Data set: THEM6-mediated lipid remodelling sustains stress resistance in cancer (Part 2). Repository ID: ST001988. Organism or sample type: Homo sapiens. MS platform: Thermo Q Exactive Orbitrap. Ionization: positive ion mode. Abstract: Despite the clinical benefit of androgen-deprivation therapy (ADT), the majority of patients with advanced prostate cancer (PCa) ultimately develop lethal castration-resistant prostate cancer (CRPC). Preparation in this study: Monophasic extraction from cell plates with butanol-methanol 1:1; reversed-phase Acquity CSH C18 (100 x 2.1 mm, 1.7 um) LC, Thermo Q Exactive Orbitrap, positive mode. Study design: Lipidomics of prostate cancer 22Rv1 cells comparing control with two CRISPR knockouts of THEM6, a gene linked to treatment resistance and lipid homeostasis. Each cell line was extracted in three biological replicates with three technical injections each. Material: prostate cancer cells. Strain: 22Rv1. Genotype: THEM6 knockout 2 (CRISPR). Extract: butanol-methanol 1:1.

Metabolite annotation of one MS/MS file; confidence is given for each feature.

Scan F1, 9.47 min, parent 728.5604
- s (>50%): 339.289 [C21H39O3+]
- m (10-50%): 390.277 [C20H41NO4P+]
- w (<10%): 81.070 [C6H9+] / 95.085 [C7H11+] / 97.101 / 109.101 [C8H13+] / 365.306
-> The ion is C41H79NO7P+. Class: Glycerophospholipids.

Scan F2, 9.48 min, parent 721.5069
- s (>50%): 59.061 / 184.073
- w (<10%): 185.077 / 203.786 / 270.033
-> No annotation.

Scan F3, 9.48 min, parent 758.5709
- s (>50%): 184.073 [C5H15NO4P+]
- m (10-50%): 617.549 [C40H73O4+]
-> The ion is C42H81NO8P+. Class: Glycerophospholipids.

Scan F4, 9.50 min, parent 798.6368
- s (>50%): 184.074 [C5H15NO4P+]
- w (<10%): 657.569
-> ether phosphatidylcholine; PC O-38:3; C46H88NO7P; [M+H]+. Only the total of carbons and double bonds is known.

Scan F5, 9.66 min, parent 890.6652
- s (>50%): 184.074 [C5H15NO4P+]
- w (<10%): 71.061 / 103.970 / 160.841 / 209.899 / 508.828
-> Fragments are those of a phosphatidylcholine. Mass fits PC 44:6, C52H92NO8P, as [M+H]+. Only the total of carbons and double bonds is known.

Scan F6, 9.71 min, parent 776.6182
- s (>50%): 184.073 [C5H15NO4P+]
-> Lipid PC 35:0 (C43H86NO8P, [M+H]+); chains and positions are not fixed.

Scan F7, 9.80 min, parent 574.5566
- s (>50%): 262.253 [C18H32N+]
- m (10-50%): 250.253 [C17H32N+] / 280.264 [C18H34NO+]
- w (<10%): 264.269 [C18H34N+] / 574.553 [C38H72NO2+ precursor]
-> The ion is C38H72NO2+. Class: Fatty Acyls.

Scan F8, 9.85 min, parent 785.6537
- s (>50%): 184.074 [C5H15NO4P+]
-> Lipid SM 40:2;O2 (C45H89N2O6P, [M+H]+); chains and positions are not fixed.

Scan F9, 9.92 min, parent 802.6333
- s (>50%): 184.073 [C5H15NO4P+]
-> Ion C45H89NO8P+, likely [M+H]+ of C45H88NO8P; structure open.

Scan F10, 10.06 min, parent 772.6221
- s (>50%): 184.074 [C5H15NO4P+]
- m (10-50%): 631.567 [C41H75O4+]
- w (<10%): 772.622 [C44H87NO7P+ precursor]
-> Level 3: PC O-36:2 | C44H86NO7P | [M+H]+.

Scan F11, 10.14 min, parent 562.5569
- s (>50%): 250.254 [C17H32N+] / 264.267
- m (10-50%): 278.288
- w (<10%): 165.854 / 218.259 / 285.034 / 285.216 / 288.324 / 373.290 / 562.556 [C37H72NO2+ precursor]
-> ceramide; Cer 37:1;O2; C37H73NO3; [M+H-H2O]+.

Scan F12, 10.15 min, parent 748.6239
- s (>50%): 184.074 [C5H15NO4P+]
- w (<10%): 748.622 [C42H87NO7P+ precursor]
-> Lipid PC O-34:0 (C42H86NO7P, [M+H]+); chains and positions are not fixed.

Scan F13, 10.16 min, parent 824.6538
- s (>50%): 184.073 [C5H15NO4P+]
- m (10-50%): 683.600 [C45H79O4+]
-> Ion C48H91NO7P+, likely [M+H]+ of C48H90NO7P; structure open.

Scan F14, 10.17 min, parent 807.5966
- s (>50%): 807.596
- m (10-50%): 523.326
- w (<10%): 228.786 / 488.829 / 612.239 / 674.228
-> Unknown.

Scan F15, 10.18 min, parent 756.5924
- s (>50%): 367.321 [C23H43O3+]
- m (10-50%): 71.086 [C5H11+] / 339.290 [C21H39O3+] / 390.275 [C20H41NO4P+] / 615.573 [C41H75O3+]
- w (<10%): 57.034 [C3H5O+] / 57.070 [C4H9+] / 59.050 [C3H7O+] / 81.070 [C6H9+] / 85.101 [C6H13+]
-> Ion C43H83NO7P+, likely [M+H]+ of C43H82NO7P; structure open. Class: Glycerophospholipids.

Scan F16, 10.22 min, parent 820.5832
- s (>50%): 164.008 [C2H8NNaO4P+] / 679.565
- m (10-50%): 120.966 / 777.534 / 820.587 [C45H84NNaO8P+ precursor]
- w (<10%): 133.918 / 184.074 / 334.123 / 545.265 / 657.582
-> The ion is C45H84NNaO8P+.

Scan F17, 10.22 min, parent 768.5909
- s (>50%): 377.305 [C24H41O3+]
- m (10-50%): 88.112 [C5H14N+] / 179.983 / 248.899 / 391.321 [C25H43O3+] / 392.290 / 418.191 / 632.254 / 720.764 / 725.500
-> The ion is C44H83NO7P+. Class: Glycerophospholipids.

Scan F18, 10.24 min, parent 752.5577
- s (>50%): 164.008 [C2H8NNaO4P+] / 709.516 [C39H75NaO7P+ (loss of C2H5N)] / 752.556 [C41H80NNaO7P+ precursor]
- m (10-50%): 88.112 [C5H14N+] / 120.966 / 145.998 [C2H6NNaO3P+] / 307.300 [C21H39O+] / 441.239 [C21H39NaO6P+] / 589.557 [C39H73O3+] / 611.538 [C39H72NaO3+]
-> Lipid PE O-36:2 (C41H80NO7P, [M+Na]+); chains and positions are not fixed. This ion alone may not settle the call.

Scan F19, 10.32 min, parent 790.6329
- s (>50%): 184.074 [C5H15NO4P+]
- w (<10%): 185.077 / 186.078
-> The ion is C44H89NO8P+. Class: Glycerophospholipids.

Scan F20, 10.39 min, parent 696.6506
- s (>50%): 102.128
- m (10-50%): 311.296 [C20H39O2+]
- w (<10%): 200.955 / 223.150 / 314.899 / 400.822 / 405.482 / 459.485 / 546.852
-> The ion is C43H86NO5+.

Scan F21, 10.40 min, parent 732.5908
- s (>50%): 184.073 [C5H15NO4P+] / 591.570 [C39H75O3+]
- m (10-50%): 57.034 [C3H5O+] / 57.070 [C4H9+] / 71.086 [C5H11+] / 85.102 [C6H13+] / 89.060 / 133.086 / 221.066 / 640.187
-> The ion is C41H83NO7P+.

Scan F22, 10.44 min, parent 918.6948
- s (>50%): 184.073 [C5H15NO4P+]
- w (<10%): 194.968 / 256.098 [C15H14NO3+] / 488.274 / 526.266 / 530.839 / 544.276
-> Level 3: PC 46:6 | C54H96NO8P | [M+H]+. Sum composition; the individual chains are not resolved.

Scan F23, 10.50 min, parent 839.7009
- s (>50%): 184.073 [C5H15NO4P+]
-> Ion C49H96N2O6P+, likely [M+H]+ of C49H95N2O6P; structure open.

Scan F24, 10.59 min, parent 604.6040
- s (>50%): 264.269 [C18H34N+]
- m (10-50%): 282.280 [C18H36NO+]
- w (<10%): 252.268 [C17H34N+] / 586.593 [C40H76NO+ (loss of H2O)] / 604.611
-> The ion is C40H78NO2+.

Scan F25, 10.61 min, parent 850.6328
- s (>50%): 184.074 [C5H15NO4P+] / 709.616 [C47H81O4+]
- m (10-50%): 423.384 [C27H51O3+]
- w (<10%): 94.124 / 285.961 / 324.397 / 635.389 / 810.291
-> The ion is C49H89NO8P+.

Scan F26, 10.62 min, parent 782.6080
- s (>50%): 391.321 [C25H43O3+]
- m (10-50%): 392.290
- w (<10%): 67.055 [C5H7+] / 81.070 [C6H9+] / 95.086 [C7H11+] / 294.315 [C20H40N+] / 307.299
-> The ion is C45H85NO7P+.

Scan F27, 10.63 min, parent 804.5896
- s (>50%): 184.073
- m (10-50%): 164.008 [C2H8NNaO4P+] / 537.953 / 677.921 / 761.539 / 804.589 [C45H84NNaO7P+ precursor]
- w (<10%): 269.150 / 306.055 / 372.933 / 621.070
-> The ion is C45H84NNaO7P+. Class: Glycerophospholipids. This ion alone may not settle the call.

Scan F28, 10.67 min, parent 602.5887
- s (>50%): 262.253 [C18H32N+]
- m (10-50%): 280.264 [C18H34NO+]
- w (<10%): 250.253 [C17H32N+] / 264.269 / 406.813 / 584.575 / 602.586 [C40H76NO2+ precursor]
-> The ion is C40H76NO2+.

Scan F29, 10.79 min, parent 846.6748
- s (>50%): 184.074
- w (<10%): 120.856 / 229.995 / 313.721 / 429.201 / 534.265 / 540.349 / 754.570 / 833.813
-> The ion is C49H94NNaO6P+. This ion alone may not settle the call.

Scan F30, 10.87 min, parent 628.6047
- s (>50%): 262.253 [C18H32N+]
- m (10-50%): 280.263 [C18H34NO+]
- w (<10%): 250.253 / 610.592 / 628.600 [C42H78NO2+ precursor]
-> The ion is C42H78NO2+.
